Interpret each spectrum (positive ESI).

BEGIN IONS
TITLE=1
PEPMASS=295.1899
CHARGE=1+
107.0859 15 C8H11+
133.1012 15 C10H13+
135.0802 12 C9H11O+
147.1171 14 C11H15+
161.0957 12 C11H13O+
165.0915 14 C10H13O2+
175.0755 14
175.1116 21 C12H15O+
189.1273 16 C13H17O+
203.1067 21
217.1226 25 C14H17O2+
217.1589 31 C15H21O+
221.1165 14
235.0957 17
235.1329 35 C14H19O3+
235.1688 13 C15H23O2+
245.1536 26 C16H21O2+
263.1278 32
263.1643 25 C16H23O3+
277.1429 22
277.1795 41 C17H25O3+
295.1878 100 precursor
END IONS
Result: Composition C17H27O4+; not identified further. Observed at 504 s.

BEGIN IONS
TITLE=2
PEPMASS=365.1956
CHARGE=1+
185.0960 12 C13H13O+
199.1122 12 C14H15O+
213.1271 14 C15H17O+
217.1223 15 C14H17O2+
227.1069 16
231.1378 14 C15H19O2+
245.1180 21 C15H17O3+
245.1529 13
259.1333 19 C16H19O3+
259.1698 14 C17H23O2+
273.1128 14
273.1485 20 C17H21O3+
287.1277 17 C17H19O4+
287.1644 25 C18H23O3+
305.1378 20
305.1726 14
315.1594 17 C19H23O4+
329.1731 13
333.1332 20
333.1699 29 C19H25O5+
347.1849 31 C20H27O5+
365.1949 100 precursor
END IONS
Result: Likely formula C20H28O6 ([M+H]+, ion C20H29O6+). Observed at 507 s.

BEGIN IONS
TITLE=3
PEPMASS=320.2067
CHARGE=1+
85.0291 13 C4H5O2+
97.1016 8 C7H13+
107.0860 6 C8H11+
113.0237 9 C5H5O3+
125.0963 23 C8H13O+
133.1013 25 C10H13+
135.0804 9 C9H11O+
151.1117 13 C10H15O+
153.0911 11 C9H13O2+
161.0962 18 C11H13O+
179.1066 29
189.0910 17 C12H13O2+
203.1278 57 C10H19O4+
207.1017 53 C12H15O3+
211.1329 43 C12H19O3+
225.1121 48 C12H17O4+
239.1279 100 C13H19O4+
243.1591 78 C13H23O4+
257.1385 13 C13H21O5+
271.1548 36 C14H23O5+
279.1575 7
289.1647 14 C14H25O6+
END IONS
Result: Composition C15H30NO6+; not identified further. Observed at 507 s.

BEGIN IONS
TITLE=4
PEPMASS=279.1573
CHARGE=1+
119.0858 5 C9H11+
133.1010 4 C10H13+
145.1014 4 C11H13+
159.0806 5 C11H11O+
159.1169 5 C12H15+
173.1325 5 C13H17+
177.0911 4 C11H13O2+
187.1118 5 C13H15O+
201.1275 9 C14H17O+
205.0858 4
205.1224 8 C13H17O2+
219.1016 11
219.1379 17 C14H19O2+
220.9551 6
223.1328 11 C13H19O3+
229.1223 6
233.1538 6
247.0962 5
247.1329 15
251.1646 10
261.1487 10
279.1575 100 precursor
END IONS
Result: Composition C14H24NaO4+; not identified further. Another ion of the same compound would help confirm this. Observed at 510 s.

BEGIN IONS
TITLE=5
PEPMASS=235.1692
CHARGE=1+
93.0704 21 C7H9+
107.0859 20 C8H11+
119.0857 29 C9H11+
121.1013 23 C9H13+
133.1013 30 C10H13+
137.0961 17 C9H13O+
147.0806 17 C10H11O+
147.1169 26 C11H15+
161.0962 29 C11H13O+
161.1324 26 C12H17+
175.0755 29
175.1118 53 C12H15O+
175.1483 22 C13H19+
189.1275 21 C13H17O+
189.1639 25 C14H21+
193.1589 19 C13H21O+
203.1066 24
207.1382 26 C13H19O2+
217.1224 23
217.1587 35 C15H21O+
217.2397 39
235.1691 100 precursor
END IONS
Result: Composition C15H23O2+; not identified further. Observed at 511 s.

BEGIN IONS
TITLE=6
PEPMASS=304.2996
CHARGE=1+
58.0659 8 C3H8N+
91.0547 27 C7H7+
212.2372 19 C14H30N+
219.9931 2
304.2996 100 precursor
END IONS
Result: [M]+ of C21H38N: Benzododecinium, CCCCCCCCCCCC[N+](C)(C)Cc1ccccc1, or an isomer much like it. Observed at 512 s.
Candidates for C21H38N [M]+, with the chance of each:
Benzododecinium, CCCCCCCCCCCC[N+](C)(C)Cc1ccccc1 (0.97)
not listed (0.03)

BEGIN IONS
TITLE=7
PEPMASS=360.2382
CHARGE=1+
81.0704 8 C6H9+
93.0705 10 C7H9+
111.0444 13 C6H7O2+
115.0393 19 C5H7O3+
133.0648 13 C9H9O+
135.1168 8 C10H15+
153.0911 12 C9H13O2+
165.0910 13 C10H13O2+
173.1326 23 C13H17+
179.1431 14 C12H19O+
187.1479 8 C14H19+
197.1323 10 C15H17+
211.1692 15 C13H23O2+
215.1430 76 C15H19O+
233.1535 100 C15H21O2+
243.1381 39 C16H19O2+
247.1692 26 C16H23O2+
261.1484 43 C16H21O3+
265.1799 21 C16H25O3+
279.1590 27 C16H23O4+
293.1745 72 C17H25O4+
311.1850 25 C17H27O5+
END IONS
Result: Composition C18H34NO6+; not identified further. Observed at 513 s.

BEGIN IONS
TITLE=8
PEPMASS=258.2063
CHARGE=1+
81.0705 7 C6H9+
83.0861 5 C6H11+
95.0861 5 C7H11+
97.1016 4
107.0859 5 C8H11+
121.1014 4
163.1481 15 C12H19+
173.1326 6 C13H17+
180.1747 15 C12H22N+
181.1587 9 C12H21O+
198.1853 4
208.1696 4
226.1801 100 C13H24NO2+
258.2065 5 precursor
END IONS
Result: Likely formula C14H27NO3 ([M+H]+, ion C14H28NO3+). Observed at 513 s.
Candidates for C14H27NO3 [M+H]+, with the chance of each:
COC(=O)CCCCCCCCCCCC(N)=O (in silico) (0.09)
14-amino-14-oxotetradecanoic acid, NC(=O)CCCCCCCCCCCCC(=O)O (in silico) (0.03)
not listed (0.88)

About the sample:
Study organism: Synechococcus and Environmental
Mass spectrometer: Q-Exactive HF
Preparation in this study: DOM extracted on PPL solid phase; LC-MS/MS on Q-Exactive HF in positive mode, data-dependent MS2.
Study design: An interlaboratory comparison of dissolved organic matter (DOM) samples analysed by LC-MS/MS in one lab. Samples include environmental and Synechococcus-derived DOM extracts, with dilution or mixing series, plus blanks and a QC mix.
Method: Q-Exactive HF, positive mode, MS2
Title: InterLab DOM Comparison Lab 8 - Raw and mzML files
